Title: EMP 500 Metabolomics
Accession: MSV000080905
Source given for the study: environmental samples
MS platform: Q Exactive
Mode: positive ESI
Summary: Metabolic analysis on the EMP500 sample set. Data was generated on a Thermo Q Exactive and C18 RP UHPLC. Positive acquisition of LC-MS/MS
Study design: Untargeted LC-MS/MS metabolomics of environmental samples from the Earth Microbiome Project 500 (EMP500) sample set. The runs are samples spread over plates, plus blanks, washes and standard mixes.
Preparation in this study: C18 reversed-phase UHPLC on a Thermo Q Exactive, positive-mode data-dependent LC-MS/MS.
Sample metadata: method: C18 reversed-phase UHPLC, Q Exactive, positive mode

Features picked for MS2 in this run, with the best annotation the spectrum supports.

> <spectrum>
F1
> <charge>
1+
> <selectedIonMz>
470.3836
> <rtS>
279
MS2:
m=170.1176 h=100 (C9H16NO2+);
m=452.3737 h=44 (C27H50NO4+ loss of H2O);
m=434.3640 h=19 (C27H48NO3+ loss of 2 H2O);
m=152.1070 h=17 (C9H14NO+);
m=153.0911 h=15 (C9H13O2+);
m=124.1121 h=14 (C8H14N+);
m=107.0855 h=12 (C8H11+);
m=282.2787 h=11 (C18H36NO+);
m=125.0961 h=11 (C8H13O+);
m=97.1012 h=10 (C7H13+);
m=83.0856 h=7 (C6H11+);
m=135.0804 h=7 (C9H11O+);
m=81.0700 h=7 (C6H9+);
m=95.0855 h=6 (C7H11+);
m=470.3851 h=6 (C27H52NO5+ (precursor));
m=453.3775 h=6;
m=69.0702 h=5 (C5H9+);
m=109.1012 h=5 (C8H13+);
m=67.0545 h=5 (C5H7+);
m=142.1227 h=5 (C8H16NO+);
m=79.0544 h=5 (C6H7+);
m=265.2523 h=4 (C18H33O+);
m=135.1168 h=4 (C10H15+);
m=121.1012 h=4;
m=71.0858 h=4;
m=93.0699 h=3;
m=171.1208 h=3;
m=57.0703 h=3
Likely formula C27H51NO5 ([M+H]+, ion C27H52NO5+). Estimated probability 0.92.

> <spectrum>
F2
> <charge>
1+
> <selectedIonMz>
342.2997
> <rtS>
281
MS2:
m=95.0856 h=100 (C7H11+);
m=81.0701 h=98 (C6H9+);
m=293.2109 h=76;
m=109.1013 h=68 (C8H13+);
m=279.2319 h=64 (C18H31O2+ loss of C2H9NO);
m=179.1067 h=62 (C11H15O2+);
m=67.0546 h=61 (C5H7+);
m=83.0856 h=61 (C6H11+);
m=81.0337 h=57 (C5H5O+);
m=277.2159 h=54;
m=69.0702 h=53 (C5H9+);
m=92.0707 h=52;
m=93.0700 h=45 (C7H9+);
m=211.1327 h=45;
m=71.0858 h=44 (C5H11+);
m=121.1012 h=44;
m=125.0961 h=40 (C8H13O+);
m=97.1013 h=40 (C7H13+);
m=107.0856 h=40 (C8H11+);
m=324.2889 h=39 (C20H38NO2+ loss of H2O);
m=74.0603 h=37;
m=55.0548 h=37 (C4H7+);
m=57.0704 h=35 (C4H9+);
m=123.1168 h=34 (C9H15+);
m=135.1168 h=34 (C10H15+);
m=295.2266 h=33;
m=131.0884 h=32;
m=79.0543 h=32 (C6H7+)
Composition C20H40NO3+; not identified further. Estimated probability 1.00.

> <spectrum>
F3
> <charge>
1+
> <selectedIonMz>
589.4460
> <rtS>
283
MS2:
m=277.2159 h=100 (C18H29O2+);
m=81.0700 h=75 (C6H9+);
m=95.0855 h=67 (C7H11+);
m=67.0546 h=62 (C5H7+);
m=93.0699 h=51 (C7H9+);
m=151.1118 h=46 (C10H15O+);
m=109.1012 h=44 (C8H13+);
m=107.0855 h=42 (C8H11+);
m=97.1012 h=41 (C7H13+);
m=294.2422 h=40;
m=71.0858 h=40 (C5H11+);
m=119.0856 h=36 (C9H11+);
m=125.0961 h=35 (C8H13O+);
m=69.0702 h=34 (C5H9+);
m=133.1012 h=34 (C10H13+);
m=121.1012 h=33;
m=105.0699 h=32 (C8H9+);
m=79.0544 h=31 (C6H7+);
m=99.0805 h=30 (C6H11O+);
m=83.0856 h=30 (C6H11+);
m=135.1169 h=30 (C10H15+);
m=418.3683 h=30;
m=55.0547 h=27 (C4H7+);
m=161.1325 h=27 (C12H17+);
m=147.1168 h=26 (C11H15+);
m=163.1119 h=24 (C11H15O+);
m=131.0855 h=23 (C10H11+);
m=295.2253 h=23 (C18H31O3+)
Composition C36H61O6+; not identified further. Estimated probability 0.99.

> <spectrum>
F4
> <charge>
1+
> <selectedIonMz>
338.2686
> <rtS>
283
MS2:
m=338.2687 h=100 (C20H36NO3+ (precursor));
m=81.0700 h=36 (C6H9+);
m=296.2578 h=35 (C18H34NO2+ loss of C2H2O);
m=95.0855 h=32 (C7H11+);
m=166.1590 h=27 (C11H20N+);
m=67.0545 h=25 (C5H7+);
m=60.0448 h=19 (C2H6NO+);
m=109.1012 h=14 (C8H13+);
m=278.2475 h=13 (C18H32NO+ loss of C2H4O2);
m=100.1121 h=13 (C6H14N+);
m=238.1801 h=11 (C14H24NO2+);
m=123.1168 h=10 (C9H15+);
m=261.2209 h=10 (C18H29O+ loss of C2H7NO2);
m=279.2298 h=9;
m=154.1226 h=8 (C9H16NO+);
m=93.0699 h=8 (C7H9+);
m=69.0702 h=8 (C5H9+);
m=135.1168 h=7 (C10H15+);
m=172.1333 h=6 (C9H18NO2+);
m=320.2578 h=6 (C20H34NO2+ loss of H2O);
m=107.0856 h=6 (C8H11+);
m=121.1012 h=6;
m=137.1326 h=6 (C10H17+);
m=149.1325 h=5 (C11H17+);
m=88.1121 h=5 (C5H14N+);
m=173.1324 h=5 (C13H17+);
m=177.1276 h=5 (C12H17O+);
m=83.0856 h=5 (C6H11+)
Composition C20H36NO3+; not identified further. Estimated probability 1.00.

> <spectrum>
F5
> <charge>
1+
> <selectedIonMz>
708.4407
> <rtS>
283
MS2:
m=581.3412 h=100;
m=354.1890 h=81;
m=368.2046 h=56;
m=708.4402 h=29 (C35H63N3NaO10+ (precursor));
m=595.3571 h=27;
m=481.2882 h=17;
m=141.0522 h=17 (C5H10NaO3+);
m=582.3447 h=11;
m=100.1120 h=9 (C6H14N+);
m=254.1362 h=9;
m=268.1516 h=7;
m=355.1931 h=6;
m=210.1491 h=6 (C12H20NO2+);
m=250.1415 h=5 (C12H21NNaO3+);
m=236.1259 h=5 (C11H19NNaO3+);
m=495.3051 h=5;
m=86.0965 h=5 (C5H12N+);
m=369.2081 h=4;
m=282.1310 h=4;
m=232.1313 h=4 (C12H19NNaO2+);
m=596.3604 h=3;
m=214.1440 h=3 (C11H20NO3+);
m=296.1467 h=3;
m=228.1597 h=3 (C12H22NO3+);
m=95.0855 h=3;
m=81.0700 h=2;
m=381.2356 h=2 (C18H34N2NaO5+);
m=67.0546 h=2
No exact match. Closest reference: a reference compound, CCC(C)C1C(=O)OC(C(C)C)C(=O)N(C)C(C(C)C)C(=O)OC(C(C)C)C(=O)N(C)C(C(C)C)C(=O)OC(CC(C)C)C(=O)N1C ([M+Na]+ 690.4300), shifted by +18.0106 (+H2O). Ion formula C35H63N3NaO10+. The formula is firmer than the structure.

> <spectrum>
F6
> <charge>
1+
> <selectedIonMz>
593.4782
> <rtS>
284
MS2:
m=183.1380 h=100 (C11H19O2+);
m=279.2315 h=20 (C18H31O2+);
m=95.0855 h=18 (C7H11+);
m=251.2368 h=17 (C17H31O+);
m=81.0700 h=17 (C6H9+);
m=169.1587 h=11 (C11H21O+);
m=67.0545 h=11 (C5H7+);
m=109.1012 h=10 (C8H13+);
m=121.1012 h=6;
m=71.0858 h=6 (C5H11+);
m=69.0702 h=6 (C5H9+);
m=123.1168 h=5 (C9H15+);
m=141.1274 h=5 (C9H17O+);
m=184.1414 h=5;
m=57.0703 h=5 (C4H9+);
m=83.0856 h=4 (C6H11+);
m=93.0699 h=4 (C7H9+);
m=97.1012 h=4 (C7H13+);
m=135.1169 h=4 (C10H15+);
m=107.0855 h=4 (C8H11+);
m=297.2414 h=4;
m=261.2210 h=3;
m=137.1325 h=3;
m=55.0547 h=3;
m=447.3478 h=3;
m=125.0962 h=3;
m=79.0544 h=2;
m=99.0805 h=2
Composition C36H65O6+; not identified further. Estimated probability 0.99.

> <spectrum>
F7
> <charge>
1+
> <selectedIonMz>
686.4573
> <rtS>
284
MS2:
m=100.1120 h=100 (C6H14N+);
m=228.1595 h=59 (C12H22NO3+);
m=86.0965 h=59 (C5H12N+);
m=214.1438 h=45 (C11H20NO3+);
m=200.1645 h=35 (C11H22NO2+);
m=186.1489 h=24 (C10H20NO2+);
m=210.1489 h=17 (C12H20NO2+);
m=314.1954 h=7 (C16H28NO5+);
m=196.1332 h=6 (C11H18NO2+);
m=328.2117 h=6 (C17H30NO5+);
m=441.2961 h=5 (C23H41N2O6+);
m=229.1628 h=3;
m=101.1153 h=3;
m=215.1473 h=2;
m=69.0702 h=2;
m=201.1677 h=2;
m=455.3117 h=1;
m=81.0700 h=1;
m=67.0546 h=1;
m=95.0855 h=1;
m=187.1522 h=1;
m=87.0998 h=1;
m=55.0546 h=1;
m=293.2105 h=1;
m=109.1012 h=1
Likely formula C35H63N3O10 ([M+H]+, ion C35H64N3O10+). Likely class: Peptidomimetics. Estimated probability 0.94.

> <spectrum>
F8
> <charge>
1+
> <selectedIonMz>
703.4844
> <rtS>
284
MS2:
m=100.1121 h=100 (C6H14N+);
m=228.1595 h=82 (C12H22NO3+);
m=214.1438 h=47 (C11H20NO3+);
m=86.0965 h=42 (C5H12N+);
m=200.1645 h=42 (C11H22NO2+);
m=186.1488 h=22 (C10H20NO2+);
m=210.1488 h=17 (C12H20NO2+);
m=328.2116 h=7 (C17H30NO5+);
m=196.1332 h=7 (C11H18NO2+);
m=441.2961 h=7 (C23H41N2O6+);
m=314.1955 h=6;
m=229.1630 h=5;
m=455.3110 h=3 (C24H43N2O6+);
m=101.1153 h=3;
m=215.1474 h=3;
m=201.1678 h=2;
m=81.0700 h=2;
m=69.0701 h=2 (C5H9+);
m=67.0546 h=2;
m=125.0961 h=2;
m=277.2155 h=2;
m=55.0546 h=2 (C4H7+);
m=97.1012 h=1;
m=109.1013 h=1;
m=93.0699 h=1;
m=95.0855 h=1;
m=107.0853 h=1;
m=71.0857 h=1
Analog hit: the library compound | CCC(C)C1C(=O)OC(C(C)C)C(=O)N(C)C(C(C)C)C(=O)OC(C(C)C)C(=O)N(C)C(C(C)C)C(=O)OC(CC(C)C)C(=O)N1C | [M+NH4]+ | delta +18.0106 | +H2O. Ion formula C35H67N4O10+. The scaffold is a hypothesis.

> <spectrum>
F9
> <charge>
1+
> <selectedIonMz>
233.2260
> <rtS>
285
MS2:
m=121.1012 h=100;
m=233.2264 h=89 (C17H29+ (precursor));
m=135.1168 h=75 (C10H15+ loss of C7H14);
m=81.0700 h=51 (C6H9+);
m=95.0855 h=50 (C7H11+);
m=67.0546 h=45 (C5H7+);
m=93.0699 h=36 (C7H9+);
m=107.0855 h=28 (C8H11+);
m=149.1326 h=28 (C11H17+ loss of C6H12);
m=79.0544 h=22 (C6H7+);
m=109.1012 h=18 (C8H13+);
m=151.1482 h=14 (C11H19+ loss of C6H10);
m=137.1325 h=11 (C10H17+ loss of C7H12);
m=83.0856 h=9 (C6H11+);
m=69.0702 h=9 (C5H9+);
m=163.1482 h=8 (C12H19+ loss of C5H10);
m=123.1168 h=7 (C9H15+);
m=55.0547 h=5 (C4H7+);
m=97.1012 h=5 (C7H13+);
m=177.1639 h=5 (C13H21+ loss of C4H8);
m=57.0703 h=4;
m=191.1796 h=3;
m=122.1045 h=3;
m=165.1639 h=3;
m=136.1203 h=3;
m=71.0858 h=2;
m=91.0542 h=2;
m=154.1228 h=2
Composition C17H29+; not identified further. Estimated probability 1.00.

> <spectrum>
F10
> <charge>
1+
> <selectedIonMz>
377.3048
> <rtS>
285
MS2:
m=377.3058 h=100 (C24H41O3+ (precursor));
m=71.0858 h=70 (C5H11+);
m=99.0804 h=46 (C6H11O+);
m=359.2949 h=44 (C24H39O2+ loss of H2O);
m=221.1901 h=33;
m=261.2212 h=28;
m=81.0700 h=26 (C6H9+);
m=165.1275 h=23;
m=95.0855 h=22 (C7H11+);
m=109.1012 h=21 (C8H13+);
m=67.0546 h=21 (C5H7+);
m=69.0702 h=19 (C5H9+);
m=97.1012 h=15 (C7H13+);
m=107.0855 h=15 (C8H11+);
m=93.0699 h=14 (C7H9+);
m=133.1011 h=13 (C10H13+);
m=105.0700 h=12 (C8H9+);
m=83.0856 h=12 (C6H11+);
m=55.0547 h=12 (C4H7+);
m=119.0855 h=12 (C9H11+);
m=125.0960 h=10;
m=121.1012 h=10;
m=147.1168 h=10 (C11H15+);
m=79.0544 h=9 (C6H7+);
m=91.0543 h=9 (C7H7+);
m=360.2938 h=8;
m=135.1168 h=8 (C10H15+);
m=161.1326 h=8 (C12H17+)
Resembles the [M+H-H2O]+ spectrum of FA 20:3 (m/z 289.2526); the precursor differs by +C4H8O2. That gives C24H41O3+. The formula is firmer than the structure.

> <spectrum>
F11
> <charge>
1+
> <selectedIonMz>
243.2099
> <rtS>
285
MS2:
m=243.2107 h=100 (C18H27+ (precursor));
m=131.0856 h=21 (C10H11+);
m=173.1325 h=17 (C13H17+ loss of C5H10);
m=159.1170 h=17 (C12H15+ loss of C6H12);
m=145.1012 h=15 (C11H13+ loss of C7H14);
m=161.1325 h=10 (C12H17+ loss of C6H10);
m=187.1481 h=10 (C14H19+ loss of C4H8);
m=119.0855 h=7 (C9H11+);
m=147.1168 h=7 (C11H15+ loss of C7H12);
m=117.0699 h=7 (C9H9+);
m=133.1012 h=6 (C10H13+);
m=105.0698 h=6 (C8H9+);
m=57.0703 h=6 (C4H9+);
m=95.0856 h=6 (C7H11+);
m=121.1012 h=6;
m=81.0700 h=5 (C6H9+);
m=91.0542 h=5 (C7H7+);
m=201.1641 h=4 (C15H21+ loss of C3H6);
m=93.0699 h=4 (C7H9+);
m=67.0545 h=4 (C5H7+);
m=71.0858 h=4 (C5H11+);
m=135.1168 h=4 (C10H15+);
m=109.1012 h=4 (C8H13+);
m=107.0856 h=4 (C8H11+);
m=79.0544 h=4 (C6H7+);
m=215.1795 h=3 (C16H23+ loss of C2H4);
m=69.0701 h=2 (C5H9+);
m=175.1480 h=2 (C13H19+ loss of C5H8)
Composition C18H27+; not identified further. Estimated probability 1.00.
Structure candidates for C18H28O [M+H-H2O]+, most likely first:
CCC=CCC=CCC=CC=CC(O)CC=CCC (in silico) (0.04)
CCC=CCC=CC=CC(O)CC=CCC=CCC (in silico) (0.03)
CCC=CCC=CCC=CCC=CC=CC(O)CC (in silico) (0.03)
not listed (0.90)

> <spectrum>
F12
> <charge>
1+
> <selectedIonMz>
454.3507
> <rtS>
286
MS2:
m=454.3531 h=100 (C26H48NO5+ (precursor));
m=95.0855 h=15 (C7H11+);
m=81.0700 h=12 (C6H9+);
m=436.3436 h=10 (C26H46NO4+ loss of H2O);
m=156.1019 h=9 (C8H14NO2+);
m=69.0702 h=8 (C5H9+);
m=67.0546 h=8 (C5H7+);
m=174.1126 h=8 (C8H16NO3+);
m=109.1013 h=7 (C8H13+);
m=83.0857 h=7 (C6H11+);
m=71.0858 h=7 (C5H11+);
m=296.2578 h=7 (C18H34NO2+);
m=97.1012 h=7 (C7H13+);
m=418.3336 h=7 (C26H44NO3+ loss of 2 H2O);
m=121.1011 h=5;
m=93.0699 h=5 (C7H9+);
m=57.0703 h=5 (C4H9+);
m=55.0547 h=5 (C4H7+);
m=140.1069 h=5 (C8H14NO+);
m=107.0855 h=5 (C8H11+);
m=158.1177 h=5 (C8H16NO2+);
m=278.2478 h=4 (C18H32NO+);
m=154.1226 h=4 (C9H16NO+);
m=306.2421 h=4 (C19H32NO2+);
m=123.0806 h=4 (C8H11O+);
m=135.1169 h=4 (C10H15+);
m=99.0805 h=4 (C6H11O+);
m=139.0753 h=4 (C8H11O2+)
Best ion formula, uncertain: C26H48NO5+. Estimated probability 0.83.
Structure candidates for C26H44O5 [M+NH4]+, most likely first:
CCCCCCCCC=CCCCCCCCC=C1CC(CO)(COC(C)=O)OC1=O (0.18)
not listed (0.82)

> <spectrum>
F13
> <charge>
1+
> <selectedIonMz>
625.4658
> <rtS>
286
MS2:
m=277.2159 h=100 (C18H29O2+);
m=81.0700 h=91 (C6H9+);
m=95.0856 h=81 (C7H11+);
m=67.0546 h=75 (C5H7+);
m=109.1012 h=58 (C8H13+);
m=93.0699 h=56 (C7H9+);
m=125.0961 h=53 (C8H13O+);
m=107.0856 h=51 (C8H11+);
m=71.0859 h=48 (C5H11+);
m=97.1012 h=47 (C7H13+);
m=83.0857 h=45 (C6H11+);
m=121.1012 h=44;
m=151.1119 h=42 (C10H15O+);
m=69.0702 h=40 (C5H9+);
m=189.1123 h=40 (C9H17O4+);
m=99.0805 h=40 (C6H11O+);
m=79.0544 h=37 (C6H7+);
m=55.0547 h=37 (C4H7+);
m=295.2264 h=37 (C18H31O3+);
m=133.1013 h=36 (C10H13+);
m=135.1169 h=36 (C10H15+);
m=119.0856 h=34 (C9H11+);
m=105.0700 h=34 (C8H9+);
m=293.2108 h=31 (C18H29O3+);
m=149.1326 h=29 (C11H17+);
m=147.1169 h=29 (C11H15+);
m=91.0542 h=28 (C7H7+);
m=161.1326 h=28 (C12H17+)
Composition C36H65O8+; not identified further. Estimated probability 0.96.

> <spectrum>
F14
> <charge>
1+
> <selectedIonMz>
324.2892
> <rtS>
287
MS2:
m=71.0857 h=100 (C5H11+);
m=57.0703 h=93 (C4H9+);
m=83.0855 h=84 (C6H11+);
m=69.0701 h=78 (C5H9+);
m=97.1011 h=75 (C7H13+);
m=247.2416 h=71 (C18H31+ loss of C2H7NO2);
m=95.0854 h=70 (C7H11+);
m=85.1012 h=67 (C6H13+);
m=81.0699 h=66 (C6H9+);
m=135.1167 h=64 (C10H15+);
m=265.2520 h=60 (C18H33O+ loss of C2H5NO);
m=121.1010 h=57;
m=149.1324 h=56 (C11H17+);
m=109.1011 h=43 (C8H13+);
m=107.0854 h=40 (C8H11+);
m=163.1480 h=38 (C12H19+);
m=139.1116 h=36 (C9H15O+);
m=97.0647 h=35 (C6H9O+);
m=125.0960 h=33 (C8H13O+);
m=93.0698 h=32 (C7H9+);
m=153.1272 h=30 (C10H17O+);
m=111.1167 h=29 (C8H15+);
m=111.0803 h=28 (C7H11O+);
m=177.1636 h=25 (C13H21+);
m=67.0545 h=25 (C5H7+);
m=55.0546 h=24 (C4H7+);
m=123.1166 h=22 (C9H15+);
m=167.1429 h=22 (C11H19O+)
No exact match. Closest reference: FA 18:1 amide ([M+H]+ 282.2791), shifted by +42.0106 (+C2H2O). Formula C20H37NO2, [M+H]+. Most simply an acetyl group added, position undetermined. Treat the relationship as a lead only.

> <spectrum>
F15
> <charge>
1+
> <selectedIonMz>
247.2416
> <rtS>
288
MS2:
m=247.2419 h=100 (C18H31+ (precursor));
m=121.1012 h=61;
m=135.1168 h=54 (C10H15+);
m=95.0855 h=43 (C7H11+);
m=149.1326 h=40 (C11H17+ loss of C7H14);
m=81.0700 h=39 (C6H9+);
m=93.0699 h=32 (C7H9+);
m=107.0855 h=32 (C8H11+);
m=163.1482 h=27 (C12H19+ loss of C6H12);
m=109.1012 h=26 (C8H13+);
m=67.0546 h=22 (C5H7+);
m=177.1639 h=20 (C13H21+ loss of C5H10);
m=69.0702 h=16 (C5H9+);
m=79.0544 h=14 (C6H7+);
m=191.1794 h=13 (C14H23+ loss of C4H8);
m=123.1168 h=13 (C9H15+);
m=83.0857 h=11 (C6H11+);
m=57.0703 h=8 (C4H9+);
m=97.1013 h=8 (C7H13+);
m=55.0547 h=7 (C4H7+);
m=165.1638 h=6 (C12H21+ loss of C6H10);
m=137.1326 h=6 (C10H17+);
m=151.1482 h=5 (C11H19+ loss of C7H12);
m=124.0869 h=5;
m=71.0858 h=4 (C5H11+);
m=205.1951 h=4 (C15H25+ loss of C3H6);
m=136.1202 h=2;
m=122.1041 h=2
Composition C18H31+; not identified further. Estimated probability 1.00. Co-elutes with F14, which gives this ion as a fragment: possibly formed in the source.

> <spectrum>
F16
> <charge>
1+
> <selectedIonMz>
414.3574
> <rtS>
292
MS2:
m=86.0965 h=100 (C5H12N+);
m=132.1019 h=98 (C6H14NO2+);
m=396.3474 h=11 (C24H46NO3+ loss of H2O);
m=350.3418 h=5 (C23H44NO+ loss of CH2O2 + H2O);
m=81.0701 h=3 (C6H9+);
m=69.0702 h=3 (C5H9+);
m=95.0855 h=3 (C7H11+);
m=83.0856 h=2 (C6H11+);
m=121.1011 h=2;
m=71.0858 h=2 (C5H11+);
m=135.1166 h=2 (C10H15+);
m=133.1057 h=2;
m=109.1011 h=2 (C8H13+);
m=87.0997 h=2;
m=97.1011 h=2 (C7H13+);
m=67.0546 h=2 (C5H7+);
m=93.0698 h=1 (C7H9+);
m=107.0855 h=1 (C8H11+);
m=128.1070 h=1;
m=293.2101 h=1;
m=57.0704 h=1 (C4H9+);
m=397.3506 h=1
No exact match. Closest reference: 3-hydroxyhexadecanoyl leucine, CCCCCCCCCCCCCC(O)CC(=O)NC(CC(C)C)C(=O)O ([M+H]+ 386.3265), shifted by +28.0313 (+C2H4). Formula C24H47NO4, [M+H]+. Reads as C2H4 more (chain two carbons longer, or two methyls).

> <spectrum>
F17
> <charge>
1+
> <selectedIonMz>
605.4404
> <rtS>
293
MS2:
m=293.2106 h=100 (C18H29O3+);
m=71.0858 h=53 (C5H11+);
m=81.0700 h=46 (C6H9+);
m=67.0546 h=45 (C5H7+);
m=95.0855 h=40 (C7H11+);
m=99.0804 h=38 (C6H11O+);
m=277.2158 h=36 (C18H29O2+);
m=97.1012 h=35 (C7H13+);
m=93.0699 h=35 (C7H9+);
m=125.0961 h=31 (C8H13O+);
m=107.0855 h=29 (C8H11+);
m=83.0857 h=27 (C6H11+);
m=109.1012 h=26 (C8H13+);
m=151.1118 h=26 (C10H15O+);
m=55.0547 h=26 (C4H7+);
m=79.0544 h=26 (C6H7+);
m=105.0699 h=25 (C8H9+);
m=91.0542 h=23 (C7H7+);
m=131.0856 h=23 (C10H11+);
m=119.0856 h=21 (C9H11+);
m=121.1012 h=21;
m=133.1012 h=20 (C10H13+);
m=117.0698 h=18 (C9H9+);
m=69.0702 h=18 (C5H9+);
m=135.1168 h=17 (C10H15+);
m=147.1169 h=17 (C11H15+);
m=161.1325 h=16 (C12H17+);
m=306.2057 h=15
Composition C36H61O7+; not identified further. Estimated probability 0.93.

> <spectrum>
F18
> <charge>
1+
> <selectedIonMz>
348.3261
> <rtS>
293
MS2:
m=88.1121 h=100 (C5H14N+);
m=95.0855 h=21 (C7H11+);
m=81.0700 h=20 (C6H9+);
m=348.3274 h=19 (C23H42NO+ (precursor));
m=71.0858 h=16 (C5H11+);
m=67.0546 h=15 (C5H7+);
m=109.1012 h=10 (C8H13+);
m=86.0965 h=10 (C5H12N+);
m=69.0702 h=7 (C5H9+);
m=121.1012 h=6;
m=107.0855 h=5 (C8H11+);
m=170.1539 h=5 (C10H20NO+);
m=93.0699 h=5 (C7H9+);
m=184.1696 h=5 (C11H22NO+);
m=198.1852 h=5 (C12H24NO+);
m=212.2009 h=5 (C13H26NO+);
m=123.1168 h=4 (C9H15+);
m=261.2214 h=4 (C18H29O+ loss of C5H13N);
m=83.0857 h=4 (C6H11+);
m=135.1169 h=4 (C10H15+);
m=243.2104 h=4;
m=177.1637 h=3;
m=226.2165 h=3;
m=156.1382 h=3;
m=240.2320 h=3;
m=79.0544 h=3;
m=97.1012 h=3;
m=55.0547 h=3
Composition C23H42NO+; not identified further. Likely class: Fatty Acyls. Estimated probability 1.00.

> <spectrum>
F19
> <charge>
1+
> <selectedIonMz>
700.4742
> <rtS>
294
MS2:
m=100.1120 h=100 (C6H14N+);
m=228.1595 h=60 (C12H22NO3+);
m=200.1645 h=37 (C11H22NO2+);
m=210.1489 h=15 (C12H20NO2+);
m=328.2115 h=8 (C17H30NO5+);
m=229.1628 h=4;
m=455.3116 h=3;
m=101.1153 h=3;
m=201.1679 h=2;
m=69.0701 h=1
Likely formula C36H65N3O10 ([M+H]+, ion C36H66N3O10+). Likely class: Peptidomimetics. Estimated probability 0.91.

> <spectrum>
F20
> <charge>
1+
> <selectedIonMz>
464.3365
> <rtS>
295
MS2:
m=464.3373 h=100 (C27H46NO5+ (precursor));
m=446.3264 h=19 (C27H44NO4+ loss of H2O);
m=154.1226 h=11 (C9H16NO+);
m=81.0700 h=8 (C6H9+);
m=95.0855 h=7 (C7H11+);
m=109.1012 h=7 (C8H13+);
m=172.1332 h=7 (C9H18NO2+);
m=67.0545 h=6 (C5H7+);
m=428.3159 h=6 (C27H42NO3+ loss of 2 H2O);
m=93.0699 h=5 (C7H9+);
m=69.0702 h=5 (C5H9+);
m=211.0942 h=4;
m=119.0855 h=4 (C9H11+);
m=107.0856 h=4 (C8H11+);
m=275.2000 h=3 (C18H27O2+);
m=121.1011 h=3;
m=133.1011 h=3 (C10H13+);
m=83.0856 h=3 (C6H11+);
m=56.0499 h=3 (C3H6N+);
m=105.0699 h=3 (C8H9+);
m=91.0543 h=3 (C7H7+);
m=147.1168 h=3 (C11H15+);
m=55.0547 h=3 (C4H7+);
m=447.3307 h=3;
m=137.0963 h=3 (C9H13O+);
m=79.0544 h=3 (C6H7+);
m=166.1226 h=2 (C10H16NO+);
m=135.1169 h=2 (C10H15+)
Composition C27H46NO5+; not identified further. Estimated probability 0.99.

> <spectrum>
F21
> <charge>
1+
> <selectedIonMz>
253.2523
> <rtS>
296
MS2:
m=57.0703 h=100 (C4H9+);
m=71.0858 h=95 (C5H11+);
m=81.0700 h=78 (C6H9+);
m=141.1273 h=65 (C9H17O+);
m=95.0855 h=48 (C7H11+);
m=83.0856 h=42 (C6H11+);
m=123.1168 h=40 (C9H15+);
m=109.1012 h=39 (C8H13+);
m=69.0702 h=37 (C5H9+);
m=67.0545 h=37 (C5H7+);
m=97.1012 h=34 (C7H13+);
m=253.2523 h=31 (C17H33O+ (precursor));
m=55.0547 h=19 (C4H7+);
m=111.1168 h=14 (C8H15+);
m=235.2422 h=11 (C17H31+ loss of H2O);
m=219.2109 h=11 (C16H27+ loss of CH6O);
m=135.1169 h=11 (C10H15+);
m=137.1323 h=9 (C10H17+);
m=107.0854 h=9 (C8H11+);
m=121.1013 h=8;
m=85.1013 h=8 (C6H13+);
m=73.0652 h=8;
m=237.2217 h=7;
m=114.0911 h=6;
m=111.0804 h=6 (C7H11O+);
m=163.1482 h=6;
m=100.0755 h=6;
m=93.0700 h=6 (C7H9+)
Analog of FA 18:1; mass difference -30.0106, -CH2O. Likely C17H32O, observed as [M+H]+. The scaffold is a hypothesis.

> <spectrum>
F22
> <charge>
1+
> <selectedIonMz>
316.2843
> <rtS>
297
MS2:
m=299.2576 h=100 (C18H35O3+ loss of NH3);
m=81.0700 h=72 (C6H9+);
m=71.0858 h=63 (C5H11+);
m=95.0856 h=59 (C7H11+);
m=97.1012 h=56 (C7H13+);
m=83.0857 h=54 (C6H11+);
m=141.1274 h=53;
m=57.0703 h=52 (C4H9+);
m=69.0702 h=50 (C5H9+);
m=109.1012 h=41 (C8H13+);
m=245.2263 h=36 (C18H29+ loss of H9NO3);
m=67.0546 h=35 (C5H7+);
m=263.2366 h=34 (C18H31O+ loss of 2 H2O + NH3);
m=123.1169 h=32 (C9H15+);
m=111.1169 h=30 (C8H15+);
m=133.1012 h=26 (C10H13+);
m=107.0855 h=24 (C8H11+);
m=119.0854 h=23 (C9H11+);
m=105.0699 h=19 (C8H9+);
m=281.2471 h=19 (C18H33O2+ loss of H2O + NH3);
m=147.1170 h=18 (C11H15+);
m=55.0547 h=17 (C4H7+);
m=253.2528 h=17 (C17H33O+ loss of CH5NO2);
m=93.0700 h=17 (C7H9+);
m=121.1013 h=16;
m=155.1432 h=16;
m=161.1324 h=15 (C12H17+);
m=137.1326 h=15 (C10H17+)
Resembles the [M+NH4]+ spectrum of Neodihydroprotolichesterinic acid (CC1C(=O)OC(CCCCCCCCCC(C)(C)C)C1C(=O)O, m/z 344.2795); the precursor differs by -CO. Formula C18H34O3, [M+NH4]+. The scaffold is a hypothesis.
